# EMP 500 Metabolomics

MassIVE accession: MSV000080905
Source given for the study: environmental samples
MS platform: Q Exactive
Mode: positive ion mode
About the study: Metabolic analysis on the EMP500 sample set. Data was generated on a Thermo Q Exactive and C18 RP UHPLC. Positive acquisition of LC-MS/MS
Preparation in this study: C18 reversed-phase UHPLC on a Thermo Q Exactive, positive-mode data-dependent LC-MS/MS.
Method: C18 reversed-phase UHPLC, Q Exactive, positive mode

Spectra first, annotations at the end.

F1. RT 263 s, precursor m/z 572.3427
67.0545, int 0.437 C5H7+
81.0701, int 0.569 C6H9+
95.0856, int 0.447 C7H11+
119.0856, int 0.523 C9H11+
121.1012, int 0.505 C9H13+
131.0856, int 0.434 C10H11+
133.1012, int 0.552 C10H13+
203.1796, int 0.631 C15H23+
269.2262, int 1.000 C20H29+
287.2364, int 0.945 C20H31O+
F2. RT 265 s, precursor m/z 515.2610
199.0576, int 1.000 C7H12NaO5+
339.1931, int 0.152 C20H28NaO3+
515.2614, int 0.972 C27H40NaO8+ precursor
F3. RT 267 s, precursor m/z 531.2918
81.0701, int 0.059 C6H9+
199.0576, int 1.000 C7H12NaO5+
263.2377, int 0.051 C18H31O+
277.2159, int 0.058 C18H29O2+
355.2247, int 0.272 C21H32NaO3+
531.2933, int 0.966 C28H44NaO8+ precursor
F4. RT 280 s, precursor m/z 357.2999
69.0702, int 0.726 C5H9+
81.0700, int 0.766 C6H9+
83.0856, int 0.709 C6H11+
95.0855, int 0.877 C7H11+
97.1012, int 0.593 C7H13+
121.1012, int 1.000 C9H13+
135.1168, int 0.835 C10H15+
247.2418, int 0.762 C18H31+
265.2522, int 0.843 C18H33O+ loss of C3H8O3
339.2895, int 0.797 C21H39O3+ loss of H2O
F5. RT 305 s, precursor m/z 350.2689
55.0547, int 0.486 C4H7+
71.0858, int 0.409 C5H11+
83.0856, int 1.000 C6H11+
89.0598, int 0.827
105.0699, int 0.375 C8H9+
131.0855, int 0.419 C10H11+
133.1010, int 0.443 C10H13+
151.0965, int 0.955
157.1011, int 0.382 C12H13+
175.1119, int 0.459 C12H15O+
F6. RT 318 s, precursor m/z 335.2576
71.0858, int 0.480 C5H11+
85.1012, int 1.000 C6H13+
91.0541, int 0.430 C7H7+
113.0959, int 0.769 C7H13O+
131.0855, int 0.485 C10H11+
147.1167, int 0.340 C11H15+
157.1014, int 0.408 C12H13+
173.1319, int 0.402 C13H17+
175.1118, int 0.625 C12H15O+
205.1589, int 0.637 C14H21O+
F7. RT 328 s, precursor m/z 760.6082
55.0184, int 0.078 C3H3O+
58.0656, int 0.418 C3H8N+
79.0547, int 0.081 C6H7+
95.0858, int 0.080 C7H11+
100.1121, int 0.363 C6H14N+
144.1020, int 0.241 C7H14NO2+
268.9114, int 0.081
474.3762, int 0.127
661.7333, int 0.069
760.6093, int 1.000 C46H82NO7+ precursor

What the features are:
F1 (572.3427): C29H50NO10+; most likely C29H46O10 as [M+NH4]+. No structure assigned.
F2 (515.2610): C27H40NaO8+; most likely C27H40O8 as [M+Na]+. No structure assigned. Likely class: Prenol lipids.
F3 (531.2918): C28H44NaO8+; most likely C28H44O8 as [M+Na]+. No structure assigned. Likely class: Prenol lipids.
F4 (357.2999): Ion formula C21H41O4+; adduct and structure open. Likely class: Glycerolipids.
F5 (350.2689): C21H36NO3+; most likely C21H32O3 as [M+NH4]+. No structure assigned.
F6 (335.2576): Level 3: related to FA 20:4, with +CH2O (+30.0106 Da). Likely C21H34O3, observed as [M+H]+. Treat the relationship as a lead only.
F7 (760.6082): [M+H]+ of DGTS 36:4, C46H81NO7 (rule-based lipid annotation). Sum composition; the individual chains are not resolved.
